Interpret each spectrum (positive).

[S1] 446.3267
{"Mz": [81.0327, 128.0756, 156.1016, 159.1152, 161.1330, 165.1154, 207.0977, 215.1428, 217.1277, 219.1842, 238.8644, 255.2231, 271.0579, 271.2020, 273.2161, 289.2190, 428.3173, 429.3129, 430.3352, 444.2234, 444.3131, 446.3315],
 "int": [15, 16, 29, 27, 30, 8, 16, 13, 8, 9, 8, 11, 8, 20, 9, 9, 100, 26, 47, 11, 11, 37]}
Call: Ion formula C27H44NO4+; adduct and structure open. Estimated probability 0.94. It comes off at 3.0 min.
Annotated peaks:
- 428.3173 = C27H42NO3+ (loss of H2O)
- 215.1428 = C15H19O+
- 161.1330 = C12H17+
- 156.1016 = C8H14NO2+
- 81.0327 = C5H5O+
Possible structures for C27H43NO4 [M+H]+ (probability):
- CC(=O)C1CCC2C3CCC4CC(O)C(N5CCOC(C)(C)C5)CC4(C)C3C(=O)CC12C: 0.20
- something else: 0.80

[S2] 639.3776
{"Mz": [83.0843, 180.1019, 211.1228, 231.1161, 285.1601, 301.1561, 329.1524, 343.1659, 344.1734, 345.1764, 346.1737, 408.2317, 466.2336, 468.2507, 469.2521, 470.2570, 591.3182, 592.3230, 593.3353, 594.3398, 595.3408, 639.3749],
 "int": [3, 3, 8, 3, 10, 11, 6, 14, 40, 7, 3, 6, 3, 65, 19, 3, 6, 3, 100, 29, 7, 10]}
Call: C35H51N4O7+; most likely C35H50N4O7 as [M+H]+. No structure assigned. Class: Tetrapyrroles and derivatives. Estimated probability 0.91. It comes off at 3.0 min.
Annotated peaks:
- 639.3749 = precursor
- 593.3353 = C33H45N4O6+ (loss of C2H6O)
- 591.3182 = C33H43N4O6+ (loss of C2H8O)
- 468.2507 = C26H34N3O5+ (loss of C9H17NO2)
- 344.1734 = C22H22N3O+
- 343.1659 = C19H23N2O4+
- 329.1524 = C23H21O2+
- 285.1601 = C17H21N2O2+
- 211.1228 = C14H15N2+

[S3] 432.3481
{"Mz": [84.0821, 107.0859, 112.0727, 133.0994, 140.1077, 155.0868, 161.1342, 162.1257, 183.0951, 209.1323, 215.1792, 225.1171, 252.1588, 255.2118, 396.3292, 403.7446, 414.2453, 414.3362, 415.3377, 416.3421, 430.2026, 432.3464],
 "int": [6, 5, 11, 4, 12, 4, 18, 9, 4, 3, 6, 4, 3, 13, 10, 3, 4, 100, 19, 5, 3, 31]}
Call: Ion formula C27H46NO3+; adduct and structure open. Estimated probability 0.98. It comes off at 3.1 min.
Annotated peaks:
- 432.3464 = precursor
- 414.3362 = C27H44NO2+ (loss of H2O)
- 255.2118 = C19H27+ (loss of C8H19NO3)
- 215.1792 = C16H23+
- 140.1077 = C8H14NO+
- 107.0859 = C8H11+

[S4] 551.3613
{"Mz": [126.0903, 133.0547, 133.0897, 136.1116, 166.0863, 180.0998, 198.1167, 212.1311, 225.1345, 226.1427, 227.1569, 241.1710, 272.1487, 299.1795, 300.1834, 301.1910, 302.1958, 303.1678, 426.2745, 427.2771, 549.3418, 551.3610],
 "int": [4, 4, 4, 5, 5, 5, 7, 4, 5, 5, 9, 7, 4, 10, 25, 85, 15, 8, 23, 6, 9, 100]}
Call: Not annotated. It comes off at 3.1 min.

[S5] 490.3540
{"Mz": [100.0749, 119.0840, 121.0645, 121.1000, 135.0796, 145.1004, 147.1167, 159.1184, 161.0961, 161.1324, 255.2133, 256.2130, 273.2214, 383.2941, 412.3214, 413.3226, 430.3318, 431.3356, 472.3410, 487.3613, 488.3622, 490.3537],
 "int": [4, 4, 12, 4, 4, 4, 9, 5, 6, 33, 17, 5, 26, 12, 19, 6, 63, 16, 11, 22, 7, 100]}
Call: C29H48NO5+; most likely C29H47NO5 as [M+H]+. No structure assigned. Estimated probability 0.92. It comes off at 3.1 min.
Annotated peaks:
- 490.3537 = precursor
- 472.3410 = C29H46NO4+ (loss of H2O)
- 430.3318 = C27H44NO3+ (loss of C2H4O2)
- 412.3214 = C27H42NO2+ (loss of C2H6O3)
- 383.2941 = C26H39O2+ (loss of C3H9NO3)
- 273.2214 = C19H29O+
- 161.1324 = C12H17+
- 161.0961 = C11H13O+
- 147.1167 = C11H15+
- 145.1004 = C11H13+
- 135.0796 = C9H11O+
- 121.1000 = C9H13+
- 121.0645 = C8H9O+
- 100.0749 = C5H10NO+
Possible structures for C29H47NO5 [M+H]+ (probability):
- CC(=O)OC1CC(CO)CNC12OC1CC3C4CCC5CC(O)CCC5(C)C4CCC3(C)C1C2C (in silico): 0.15
- CC(=O)OC1CCC2(C)C(CCC3C2CCC2(C)C3CC3OC4(NCC(CO)CC4O)C(C)C32)C1 (in silico): 0.03
- something else: 0.82

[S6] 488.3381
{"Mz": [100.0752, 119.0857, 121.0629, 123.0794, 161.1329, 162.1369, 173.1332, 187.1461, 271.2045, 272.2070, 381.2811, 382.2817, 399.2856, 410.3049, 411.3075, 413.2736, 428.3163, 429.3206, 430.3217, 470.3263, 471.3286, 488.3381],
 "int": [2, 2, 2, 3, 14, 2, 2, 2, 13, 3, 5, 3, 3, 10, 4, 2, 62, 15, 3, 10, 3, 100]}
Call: C29H46NO5+; most likely C29H45NO5 as [M+H]+. No structure assigned. Class: Steroids and steroid derivatives. Estimated probability 0.94. It comes off at 3.3 min.
Annotated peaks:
- 488.3381 = precursor
- 470.3263 = C29H44NO4+ (loss of H2O)
- 428.3163 = C27H42NO3+ (loss of C2H4O2)
- 410.3049 = C27H40NO2+ (loss of C2H6O3)
- 271.2045 = C19H27O+
- 161.1329 = C12H17+
- 123.0794 = C8H11O+

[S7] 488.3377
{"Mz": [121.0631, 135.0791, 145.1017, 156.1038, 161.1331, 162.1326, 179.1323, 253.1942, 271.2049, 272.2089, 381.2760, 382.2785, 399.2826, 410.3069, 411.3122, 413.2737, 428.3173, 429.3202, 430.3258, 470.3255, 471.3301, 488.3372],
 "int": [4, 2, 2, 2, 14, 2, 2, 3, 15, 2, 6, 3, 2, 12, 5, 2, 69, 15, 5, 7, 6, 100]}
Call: C29H46NO5+; most likely C29H45NO5 as [M+H]+. No structure assigned. Class: Steroids and steroid derivatives. Estimated probability 0.95. It comes off at 3.3 min.
Annotated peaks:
- 488.3372 = precursor
- 470.3255 = C29H44NO4+ (loss of H2O)
- 428.3173 = C27H42NO3+ (loss of C2H4O2)
- 410.3069 = C27H40NO2+ (loss of C2H6O3)
- 381.2760 = C26H37O2+ (loss of C3H9NO3)
- 271.2049 = C19H27O+
- 161.1331 = C12H17+

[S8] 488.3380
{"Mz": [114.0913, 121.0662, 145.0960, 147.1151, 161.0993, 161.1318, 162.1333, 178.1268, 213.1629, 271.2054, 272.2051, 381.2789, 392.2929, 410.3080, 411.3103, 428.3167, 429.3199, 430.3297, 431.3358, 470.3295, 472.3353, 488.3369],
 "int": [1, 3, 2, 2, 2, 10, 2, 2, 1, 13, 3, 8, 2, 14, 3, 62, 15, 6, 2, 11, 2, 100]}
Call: C29H46NO5+; most likely C29H45NO5 as [M+H]+. No structure assigned. Class: Steroids and steroid derivatives. Estimated probability 0.94. It comes off at 3.3 min.
Annotated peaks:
- 488.3369 = precursor
- 430.3297 = C27H44NO3+ (loss of C2H2O2)
- 428.3167 = C27H42NO3+ (loss of C2H4O2)
- 381.2789 = C26H37O2+ (loss of C3H9NO3)
- 271.2054 = C19H27O+
- 161.1318 = C12H17+

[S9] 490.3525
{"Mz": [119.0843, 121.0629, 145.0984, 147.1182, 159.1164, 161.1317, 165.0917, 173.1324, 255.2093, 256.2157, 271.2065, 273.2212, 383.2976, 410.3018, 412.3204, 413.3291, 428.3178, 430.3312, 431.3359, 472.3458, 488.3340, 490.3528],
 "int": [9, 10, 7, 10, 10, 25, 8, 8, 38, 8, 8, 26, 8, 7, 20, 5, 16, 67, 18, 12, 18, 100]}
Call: C29H48NO5+; most likely C29H47NO5 as [M+H]+. No structure assigned. Estimated probability 0.90. It comes off at 3.4 min.
Annotated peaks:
- 490.3528 = precursor
- 430.3312 = C27H44NO3+ (loss of C2H4O2)
- 412.3204 = C27H42NO2+ (loss of C2H6O3)
- 273.2212 = C19H29O+
- 271.2065 = C19H27O+
- 255.2093 = C19H27+
- 173.1324 = C13H17+
- 161.1317 = C12H17+
- 159.1164 = C12H15+
- 119.0843 = C9H11+
Possible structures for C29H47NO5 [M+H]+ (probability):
- CC(=O)OC1CC(CO)CNC12OC1CC3C4CCC5CC(O)CCC5(C)C4CCC3(C)C1C2C (in silico): 0.15
- CC(=O)OC1CCC2(C)C(CCC3C2CCC2(C)C3CC3OC4(NCC(CO)CC4O)C(C)C32)C1 (in silico): 0.03
- something else: 0.82

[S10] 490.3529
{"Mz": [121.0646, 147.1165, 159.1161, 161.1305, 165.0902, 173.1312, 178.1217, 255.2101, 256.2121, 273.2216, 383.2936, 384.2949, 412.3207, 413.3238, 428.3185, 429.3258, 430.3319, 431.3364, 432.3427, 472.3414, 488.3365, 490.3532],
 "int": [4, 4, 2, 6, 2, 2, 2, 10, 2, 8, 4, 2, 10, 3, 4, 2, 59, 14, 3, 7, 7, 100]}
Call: C29H48NO5+; most likely C29H47NO5 as [M+H]+. No structure assigned. Estimated probability 0.92. It comes off at 3.4 min.
Annotated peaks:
- 490.3532 = precursor
- 472.3414 = C29H46NO4+ (loss of H2O)
- 430.3319 = C27H44NO3+ (loss of C2H4O2)
- 412.3207 = C27H42NO2+ (loss of C2H6O3)
- 383.2936 = C26H39O2+ (loss of C3H9NO3)
- 273.2216 = C19H29O+
- 255.2101 = C19H27+
- 147.1165 = C11H15+
- 121.0646 = C8H9O+
Possible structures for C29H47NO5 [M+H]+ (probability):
- CC(=O)OC1CC(CO)CNC12OC1CC3C4CCC5CC(O)CCC5(C)C4CCC3(C)C1C2C (in silico): 0.15
- CC(=O)OC1CCC2(C)C(CCC3C2CCC2(C)C3CC3OC4(NCC(CO)CC4O)C(C)C32)C1 (in silico): 0.03
- something else: 0.82

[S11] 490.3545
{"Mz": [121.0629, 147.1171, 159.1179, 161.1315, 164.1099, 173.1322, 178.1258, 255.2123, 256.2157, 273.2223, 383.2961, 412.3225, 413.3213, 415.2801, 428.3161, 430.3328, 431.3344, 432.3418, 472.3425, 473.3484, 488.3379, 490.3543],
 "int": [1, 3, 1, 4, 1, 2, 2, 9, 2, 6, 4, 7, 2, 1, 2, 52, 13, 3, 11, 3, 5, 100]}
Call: C29H48NO5+; most likely C29H47NO5 as [M+H]+. No structure assigned. Class: Steroids and steroid derivatives. Estimated probability 0.92. It comes off at 3.4 min.
Annotated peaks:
- 490.3543 = precursor
- 472.3425 = C29H46NO4+ (loss of H2O)
- 430.3328 = C27H44NO3+ (loss of C2H4O2)
- 412.3225 = C27H42NO2+ (loss of C2H6O3)
- 383.2961 = C26H39O2+ (loss of C3H9NO3)
- 273.2223 = C19H29O+
- 173.1322 = C13H17+
- 161.1315 = C12H17+
- 147.1171 = C11H15+
Possible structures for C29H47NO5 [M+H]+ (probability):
- CC(=O)OC1CC(CO)CNC12OC1CC3C4CCC5CC(O)CCC5(C)C4CCC3(C)C1C2C (in silico): 0.15
- CC(=O)OC1CCC2(C)C(CCC3C2CCC2(C)C3CC3OC4(NCC(CO)CC4O)C(C)C32)C1 (in silico): 0.03
- something else: 0.82

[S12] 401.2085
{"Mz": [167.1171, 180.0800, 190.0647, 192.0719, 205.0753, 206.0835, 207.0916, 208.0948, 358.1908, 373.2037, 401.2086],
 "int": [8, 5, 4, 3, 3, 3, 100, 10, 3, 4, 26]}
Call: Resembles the [M+H]+ spectrum of Pratosartan (CCCc1nc2c(n1Cc1ccc(-c3ccccc3-c3nn[nH]n3)cc1)C(=O)CCCC2, m/z 427.2241); the precursor differs by -C2H2. (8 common, 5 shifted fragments) So [M+H]+ of C23H24N6O. Suggests C2H2 fewer. Treat the relationship as a lead only. It comes off at 3.4 min.
Annotated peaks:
- 401.2086 = precursor
- 207.0916 = C14H11N2+ (loss of C9H14N4O)
- 205.0753 = C14H9N2+ (loss of C9H16N4O)
- 190.0647 = C14H8N+
- 180.0800 = C13H10N+
- 167.1171 = C9H15N2O+

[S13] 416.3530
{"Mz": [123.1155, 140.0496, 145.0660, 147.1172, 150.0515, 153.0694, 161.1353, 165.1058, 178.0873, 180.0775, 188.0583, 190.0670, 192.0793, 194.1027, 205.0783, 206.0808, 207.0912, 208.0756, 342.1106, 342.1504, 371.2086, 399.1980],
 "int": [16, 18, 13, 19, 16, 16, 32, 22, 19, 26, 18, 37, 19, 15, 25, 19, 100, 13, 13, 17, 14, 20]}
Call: No annotation. It comes off at 3.4 min.

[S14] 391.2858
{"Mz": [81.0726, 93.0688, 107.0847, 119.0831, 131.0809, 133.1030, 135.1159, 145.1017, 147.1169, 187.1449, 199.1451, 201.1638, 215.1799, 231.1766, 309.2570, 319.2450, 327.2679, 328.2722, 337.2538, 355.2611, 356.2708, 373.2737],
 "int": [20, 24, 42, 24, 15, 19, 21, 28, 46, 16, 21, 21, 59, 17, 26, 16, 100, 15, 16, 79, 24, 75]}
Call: C24H38O4, [M+H]+: 12-Ketolithocholic acid or an isomer (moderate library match). CC(CCC(=O)O)C1CCC2C3CCC4CC(O)CCC4(C)C3CC(=O)C12C. It comes off at 3.6 min.
Annotated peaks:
- 373.2737 = C24H37O3+ (loss of H2O)
- 356.2708 = C24H36O2+•
- 355.2611 = C24H35O2+ (loss of 2 H2O)
- 337.2538 = C24H33O+ (loss of 3 H2O)
- 327.2679 = C23H35O+ (loss of CH2O2 + H2O)
- 309.2570 = C23H33+ (loss of CH6O4)
- 215.1799 = C16H23+ (loss of C8H16O4)
- 201.1638 = C15H21+ (loss of C9H18O4)
- 147.1169 = C11H15+
- 145.1017 = C11H13+
- 135.1159 = C10H15+
- 107.0847 = C8H11+

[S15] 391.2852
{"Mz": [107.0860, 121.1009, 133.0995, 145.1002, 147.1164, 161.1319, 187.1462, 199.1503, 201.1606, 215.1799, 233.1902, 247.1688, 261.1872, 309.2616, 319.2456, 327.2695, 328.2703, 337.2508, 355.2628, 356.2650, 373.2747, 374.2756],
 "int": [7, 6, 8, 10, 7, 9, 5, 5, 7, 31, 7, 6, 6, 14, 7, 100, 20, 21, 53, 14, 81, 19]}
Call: Formula C24H38O4, ion [M+H]+. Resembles 12-Ketolithocholic acid (CC(CCC(=O)O)C1CCC2C3CCC4CC(O)CCC4(C)C3CC(=O)C12C) but not peak for peak; possibly an isomer. Class: Steroids and steroid derivatives. It comes off at 3.7 min.
Annotated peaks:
- 373.2747 = C24H37O3+ (loss of H2O)
- 355.2628 = C24H35O2+ (loss of 2 H2O)
- 337.2508 = C24H33O+ (loss of 3 H2O)
- 327.2695 = C23H35O+ (loss of CH2O2 + H2O)
- 247.1688 = C16H23O2+ (loss of C8H16O2)
- 215.1799 = C16H23+ (loss of C8H16O4)
- 161.1319 = C12H17+
- 147.1164 = C11H15+
- 145.1002 = C11H13+
- 121.1009 = C9H13+
- 107.0860 = C8H11+

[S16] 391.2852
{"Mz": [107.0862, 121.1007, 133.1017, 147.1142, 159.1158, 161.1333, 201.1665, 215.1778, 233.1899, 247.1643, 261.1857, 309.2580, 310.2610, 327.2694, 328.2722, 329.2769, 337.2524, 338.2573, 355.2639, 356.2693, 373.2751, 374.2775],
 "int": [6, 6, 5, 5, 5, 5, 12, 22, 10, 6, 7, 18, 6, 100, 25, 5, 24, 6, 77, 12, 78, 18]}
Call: C24H38O4, [M+H]+: 12-Ketolithocholic acid or an isomer (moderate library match). CC(CCC(=O)O)C1CCC2C3CCC4CC(O)CCC4(C)C3CC(=O)C12C. It comes off at 3.7 min.
Annotated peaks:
- 373.2751 = C24H37O3+ (loss of H2O)
- 355.2639 = C24H35O2+ (loss of 2 H2O)
- 337.2524 = C24H33O+ (loss of 3 H2O)
- 327.2694 = C23H35O+ (loss of CH2O2 + H2O)
- 309.2580 = C23H33+ (loss of CH6O4)
- 261.1857 = C17H25O2+ (loss of C7H14O2)
- 215.1778 = C16H23+ (loss of C8H16O4)
- 159.1158 = C12H15+
- 133.1017 = C10H13+
- 121.1007 = C9H13+
- 107.0862 = C8H11+

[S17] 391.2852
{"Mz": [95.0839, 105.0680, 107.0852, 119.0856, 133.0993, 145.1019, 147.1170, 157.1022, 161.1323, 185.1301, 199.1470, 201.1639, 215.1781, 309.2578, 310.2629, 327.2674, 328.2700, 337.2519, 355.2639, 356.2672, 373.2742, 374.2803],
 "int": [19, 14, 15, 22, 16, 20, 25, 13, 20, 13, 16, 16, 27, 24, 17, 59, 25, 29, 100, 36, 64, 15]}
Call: Level 3: C24H38O4 | [M+H]+ | 12-Ketolithocholic acid or isomer | C(C)(CCC(=O)O)C1CCC2C3CCC4CC(O)CCC4(C)C3CC(=O)C12C. It comes off at 3.7 min.
Annotated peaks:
- 373.2742 = C24H37O3+ (loss of H2O)
- 355.2639 = C24H35O2+ (loss of 2 H2O)
- 337.2519 = C24H33O+ (loss of 3 H2O)
- 327.2674 = C23H35O+ (loss of CH2O2 + H2O)
- 310.2629 = C23H34+•
- 309.2578 = C23H33+ (loss of CH6O4)
- 215.1781 = C16H23+ (loss of C8H16O4)
- 201.1639 = C15H21+ (loss of C9H18O4)
- 199.1470 = C15H19+ (loss of C9H20O4)
- 161.1323 = C12H17+
- 147.1170 = C11H15+
- 145.1019 = C11H13+
- 119.0856 = C9H11+
- 107.0852 = C8H11+

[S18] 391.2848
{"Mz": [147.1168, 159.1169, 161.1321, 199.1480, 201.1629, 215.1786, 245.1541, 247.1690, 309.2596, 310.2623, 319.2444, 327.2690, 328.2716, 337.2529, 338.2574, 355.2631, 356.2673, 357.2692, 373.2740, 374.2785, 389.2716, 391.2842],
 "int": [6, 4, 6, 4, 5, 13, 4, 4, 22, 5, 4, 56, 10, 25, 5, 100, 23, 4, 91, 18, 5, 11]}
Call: C24H38O4, [M+H]+: 12-Ketolithocholic acid or an isomer (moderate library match). CC(CCC(=O)O)C1CCC2C3CCC4CC(O)CCC4(C)C3CC(=O)C12C. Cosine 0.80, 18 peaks. It comes off at 3.7 min.
Annotated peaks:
- 391.2842 = precursor
- 373.2740 = C24H37O3+ (loss of H2O)
- 355.2631 = C24H35O2+ (loss of 2 H2O)
- 337.2529 = C24H33O+ (loss of 3 H2O)
- 327.2690 = C23H35O+ (loss of CH2O2 + H2O)
- 247.1690 = C16H23O2+ (loss of C8H16O2)
- 245.1541 = C16H21O2+ (loss of C8H18O2)
- 215.1786 = C16H23+ (loss of C8H16O4)
- 201.1629 = C15H21+ (loss of C9H18O4)
- 199.1480 = C15H19+ (loss of C9H20O4)
- 161.1321 = C12H17+

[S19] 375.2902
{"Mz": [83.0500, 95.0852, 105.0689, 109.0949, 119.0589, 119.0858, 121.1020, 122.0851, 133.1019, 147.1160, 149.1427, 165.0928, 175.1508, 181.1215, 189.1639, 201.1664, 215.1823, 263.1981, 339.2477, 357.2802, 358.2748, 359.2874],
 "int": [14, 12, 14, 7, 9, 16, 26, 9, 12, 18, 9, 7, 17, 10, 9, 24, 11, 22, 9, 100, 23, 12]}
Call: Ion formula C24H39O3+; adduct and structure open. Class: Steroids and steroid derivatives. Estimated probability 0.93. It comes off at 3.8 min.
Annotated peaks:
- 357.2802 = C24H37O2+ (loss of H2O)
- 189.1639 = C14H21+ (loss of C10H18O3)
- 181.1215 = C11H17O2+ (loss of C13H22O)
- 147.1160 = C11H15+
- 119.0858 = C9H11+
- 105.0689 = C8H9+
- 95.0852 = C7H11+
- 83.0500 = C5H7O+

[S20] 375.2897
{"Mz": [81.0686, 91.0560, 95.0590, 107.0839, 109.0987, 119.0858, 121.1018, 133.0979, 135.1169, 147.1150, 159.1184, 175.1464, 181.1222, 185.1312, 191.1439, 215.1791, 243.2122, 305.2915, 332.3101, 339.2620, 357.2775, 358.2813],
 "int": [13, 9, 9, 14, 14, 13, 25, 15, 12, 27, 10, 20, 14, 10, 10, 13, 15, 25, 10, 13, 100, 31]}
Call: Ion formula C24H39O3+; adduct and structure open. Class: Steroids and steroid derivatives. Estimated probability 0.99. It comes off at 3.9 min.
Annotated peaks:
- 357.2775 = C24H37O2+ (loss of H2O)
- 215.1791 = C16H23+ (loss of C8H16O3)
- 191.1439 = C13H19O+ (loss of C11H20O2)
- 185.1312 = C14H17+ (loss of C10H22O3)
- 181.1222 = C11H17O2+ (loss of C13H22O)
- 135.1169 = C10H15+
- 121.1018 = C9H13+
- 119.0858 = C9H11+
- 81.0686 = C6H9+

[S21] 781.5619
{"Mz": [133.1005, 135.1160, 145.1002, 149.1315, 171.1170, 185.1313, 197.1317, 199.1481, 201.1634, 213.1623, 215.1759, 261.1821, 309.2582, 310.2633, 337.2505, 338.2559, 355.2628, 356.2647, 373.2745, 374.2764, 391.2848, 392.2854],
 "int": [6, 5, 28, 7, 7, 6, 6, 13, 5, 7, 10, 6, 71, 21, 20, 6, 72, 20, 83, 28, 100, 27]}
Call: Ion formula C48H77O8+; adduct and structure open. Class: Steroids and steroid derivatives. Estimated probability 1.00. It comes off at 3.9 min.
Annotated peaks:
- 391.2848 = C24H39O4+
- 373.2745 = C24H37O3+
- 355.2628 = C24H35O2+
- 337.2505 = C24H33O+
- 309.2582 = C23H33+
- 213.1623 = C16H21+
- 201.1634 = C15H21+
- 199.1481 = C15H19+
- 197.1317 = C15H17+
- 185.1313 = C14H17+
- 171.1170 = C13H15+
- 149.1315 = C11H17+
- 145.1002 = C11H13+
- 135.1160 = C10H15+
- 133.1005 = C10H13+

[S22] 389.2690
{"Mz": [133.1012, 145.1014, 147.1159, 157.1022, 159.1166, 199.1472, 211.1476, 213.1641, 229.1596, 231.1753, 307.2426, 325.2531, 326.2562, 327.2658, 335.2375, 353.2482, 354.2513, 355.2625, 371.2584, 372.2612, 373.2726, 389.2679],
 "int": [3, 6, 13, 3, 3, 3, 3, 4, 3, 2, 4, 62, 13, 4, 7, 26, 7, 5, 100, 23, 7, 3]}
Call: Ion formula C24H37O4+; adduct and structure open. Estimated probability 1.00. It comes off at 4.0 min.
Annotated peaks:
- 389.2679 = precursor
- 371.2584 = C24H35O3+ (loss of H2O)
- 353.2482 = C24H33O2+ (loss of 2 H2O)
- 335.2375 = C24H31O+ (loss of 3 H2O)
- 325.2531 = C23H33O+ (loss of CH2O2 + H2O)
- 147.1159 = C11H15+
- 145.1014 = C11H13+

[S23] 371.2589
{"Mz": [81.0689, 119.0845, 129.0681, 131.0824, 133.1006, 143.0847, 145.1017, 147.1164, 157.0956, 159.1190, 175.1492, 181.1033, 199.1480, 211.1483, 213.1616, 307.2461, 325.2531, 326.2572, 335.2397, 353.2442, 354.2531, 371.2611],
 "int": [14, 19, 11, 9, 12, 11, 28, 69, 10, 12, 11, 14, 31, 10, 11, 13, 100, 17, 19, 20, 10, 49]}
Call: Ion formula C24H35O3+; adduct and structure open. Class: Steroids and steroid derivatives. Estimated probability 1.00. It comes off at 4.0 min.
Annotated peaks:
- 371.2611 = precursor
- 325.2531 = C23H33O+ (loss of CH2O2)
- 211.1483 = C16H19+ (loss of C8H16O3)
- 199.1480 = C15H19+ (loss of C9H16O3)
- 147.1164 = C11H15+
- 145.1017 = C11H13+
- 143.0847 = C11H11+
- 133.1006 = C10H13+
- 119.0845 = C9H11+
- 81.0689 = C6H9+

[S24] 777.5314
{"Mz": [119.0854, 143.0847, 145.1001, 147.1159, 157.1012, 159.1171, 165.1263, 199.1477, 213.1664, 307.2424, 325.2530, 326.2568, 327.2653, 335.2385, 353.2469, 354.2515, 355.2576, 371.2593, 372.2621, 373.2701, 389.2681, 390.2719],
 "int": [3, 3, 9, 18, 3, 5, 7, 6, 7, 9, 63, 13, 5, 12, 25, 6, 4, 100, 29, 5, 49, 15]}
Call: Ion formula C48H73O8+; adduct and structure open. Class: Steroids and steroid derivatives. Estimated probability 1.00. It comes off at 4.0 min.
Annotated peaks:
- 389.2681 = C24H37O4+
- 371.2593 = C24H35O3+
- 353.2469 = C24H33O2+
- 325.2530 = C23H33O+
- 307.2424 = C23H31+
- 199.1477 = C15H19+
- 165.1263 = C11H17O+
- 159.1171 = C12H15+
- 147.1159 = C11H15+
- 145.1001 = C11H13+

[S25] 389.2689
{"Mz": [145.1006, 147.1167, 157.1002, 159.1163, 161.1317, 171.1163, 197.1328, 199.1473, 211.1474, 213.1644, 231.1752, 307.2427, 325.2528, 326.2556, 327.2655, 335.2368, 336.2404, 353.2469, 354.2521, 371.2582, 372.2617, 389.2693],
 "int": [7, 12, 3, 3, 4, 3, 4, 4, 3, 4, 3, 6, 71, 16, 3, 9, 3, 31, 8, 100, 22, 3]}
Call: Ion formula C24H37O4+; adduct and structure open. Class: Steroids and steroid derivatives. Estimated probability 1.00. It comes off at 4.0 min.
Annotated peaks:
- 389.2693 = precursor
- 371.2582 = C24H35O3+ (loss of H2O)
- 353.2469 = C24H33O2+ (loss of 2 H2O)
- 335.2368 = C24H31O+ (loss of 3 H2O)
- 325.2528 = C23H33O+ (loss of CH2O2 + H2O)
- 307.2427 = C23H31+ (loss of CH6O4)
- 147.1167 = C11H15+
- 145.1006 = C11H13+

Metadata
Organism: Homo sapiens
Acquired on: maXis
Run details: material: feces; extract: methanol-water (1:1); clinical group: healthy; method: reverse phase C18, ESI positive, maXis II
Title: twin study
